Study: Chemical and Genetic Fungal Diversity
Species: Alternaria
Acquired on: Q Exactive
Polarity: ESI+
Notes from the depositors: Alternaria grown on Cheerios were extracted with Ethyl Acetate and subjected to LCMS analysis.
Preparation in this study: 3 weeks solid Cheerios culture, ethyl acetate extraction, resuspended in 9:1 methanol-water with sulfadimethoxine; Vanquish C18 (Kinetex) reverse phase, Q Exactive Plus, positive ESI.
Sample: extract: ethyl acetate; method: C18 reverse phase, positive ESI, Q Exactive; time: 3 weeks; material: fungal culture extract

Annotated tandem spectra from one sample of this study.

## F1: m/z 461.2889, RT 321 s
peakList = [(85.0647, 90.4, "C5H9O+"), (95.0490, 26.2, "C6H7O+"), (113.0595, 89.6, "C6H9O2+"), (283.1689, 68.3, "C19H23O2+"), (301.1792, 23.5, "C19H25O3+"), (385.2363, 33.8, "C24H33O4+ (loss of C3H8O2)"), (407.2568, 38.6, "C27H35O3+ (loss of 3 H2O)"), (425.2668, 51.0, "C27H37O4+ (loss of 2 H2O)"), (443.2777, 100.0, "C27H39O5+ (loss of H2O)"), (461.2884, 47.7, "precursor")]
ID: The ion is C27H41O6+.

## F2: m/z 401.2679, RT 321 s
peakList = [(81.0698, 47.6, "C6H9+"), (95.0854, 48.0, "C7H11+"), (107.0853, 36.6, "C8H11+"), (120.9660, 32.8), (121.1010, 31.7, "C9H13+"), (133.1010, 32.0, "C10H13+"), (187.1114, 36.1, "C13H15O+"), (365.2467, 36.7, "C25H33O2+ (loss of 2 H2O)"), (383.2577, 62.8, "C25H35O3+ (loss of H2O)"), (401.2680, 100.0, "precursor")]
ID: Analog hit: Bufalin | CC12CCC(O)CC1CCC1C2CCC2(C)C(c3ccc(=O)oc3)CCC12O | [M+H]+ | delta +14.0157 | +CH2. (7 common, 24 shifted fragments) Ion C25H37O4+, neutral C25H36O4. The formula is firmer than the structure.

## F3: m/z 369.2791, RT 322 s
peakList = [(81.0698, 17.1, "C6H9+"), (95.0854, 25.8, "C7H11+"), (107.0853, 19.7, "C8H11+"), (109.1010, 19.4, "C8H13+"), (119.0853, 13.9, "C9H11+"), (121.1010, 18.5, "C9H13+"), (135.1166, 13.3, "C10H15+"), (159.1165, 14.2, "C12H15+"), (295.2413, 34.8, "C22H31+ (loss of C3H6O2)"), (369.2784, 100.0, "precursor")]
ID: The ion is C25H37O2+.

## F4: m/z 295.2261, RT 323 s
peakList = [(67.0543, 79.0, "C5H7+"), (69.0699, 42.6, "C5H9+"), (81.0698, 89.1, "C6H9+"), (93.0698, 84.7, "C7H9+"), (95.0854, 66.5, "C7H11+"), (107.0854, 51.2, "C8H11+"), (109.1010, 43.9, "C8H13+"), (121.1010, 51.9, "C9H13+"), (133.1010, 46.3, "C10H13+"), (277.2157, 100.0, "C18H29O2+ (loss of H2O)")]
ID: The ion is C18H31O3+.

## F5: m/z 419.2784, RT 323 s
peakList = [(81.0698, 66.7, "C6H9+"), (95.0854, 64.1, "C7H11+"), (107.0854, 46.6, "C8H11+"), (119.0853, 50.8, "C9H11+"), (121.1010, 75.0, "C9H13+"), (163.1478, 38.0, "C12H19+"), (187.1114, 100.0, "C13H15O+"), (245.1531, 47.6, "C16H21O2+"), (383.2569, 73.3, "C25H35O3+ (loss of 2 H2O)"), (401.2680, 58.9, "C25H37O4+ (loss of H2O)")]
ID: C25H39O5+; most likely C25H38O5 as [M+H]+. No structure assigned.

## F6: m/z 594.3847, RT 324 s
peakList = [(58.0653, 19.2, "C3H8N+"), (157.0967, 30.6, "C7H13N2O2+"), (175.1073, 13.5, "C7H15N2O3+"), (194.1171, 100.0, "C11H16NO2+"), (212.1276, 17.1, "C11H18NO3+"), (368.2541, 13.7, "C19H34N3O4+"), (453.3058, 51.7, "C23H41N4O5+"), (481.2994, 36.8, "C24H41N4O6+"), (566.3894, 26.2, "C29H52N5O6+ (loss of CO)"), (594.3843, 37.0, "precursor")]
ID: The ion is C30H52N5O7+. Likely class: Peptidomimetics.

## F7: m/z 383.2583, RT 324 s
peakList = [(81.0698, 39.7, "C6H9+"), (93.0698, 49.6, "C7H9+"), (95.0854, 62.3, "C7H11+"), (107.0854, 50.7, "C8H11+"), (119.0854, 45.3, "C9H11+"), (133.1010, 51.4, "C10H13+"), (135.1167, 35.4, "C10H15+"), (159.1166, 37.3, "C12H15+"), (365.2476, 35.2, "C25H33O2+ (loss of H2O)"), (383.2578, 100.0, "precursor")]
ID: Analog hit: terpestacin | CC1=CCC2(C)C(=O)C(O)=C(C(C)CO)C2CC=C(C)C(O)CCC(C)=CCC1 | [M+H-H2O]+ | delta -2.0157 | -H2. (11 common, 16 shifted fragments) Ion formula C25H35O3+. The formula is firmer than the structure. Co-elutes with F2, which gives this ion as a fragment: possibly formed in the source.

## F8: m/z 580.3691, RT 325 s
peakList = [(86.0963, 35.2, "C5H12N+"), (100.1119, 23.9, "C6H14N+"), (114.0548, 27.9, "C5H8NO2+"), (143.0813, 23.9, "C6H11N2O2+"), (194.1173, 100.0, "C11H16NO2+"), (425.2749, 26.5, "C21H37N4O5+"), (439.2904, 42.8, "C22H39N4O5+"), (467.2849, 26.9, "C23H39N4O6+"), (552.3752, 35.7, "C28H50N5O6+ (loss of CO)"), (580.3691, 52.2, "precursor")]
ID: The ion is C29H50N5O7+.
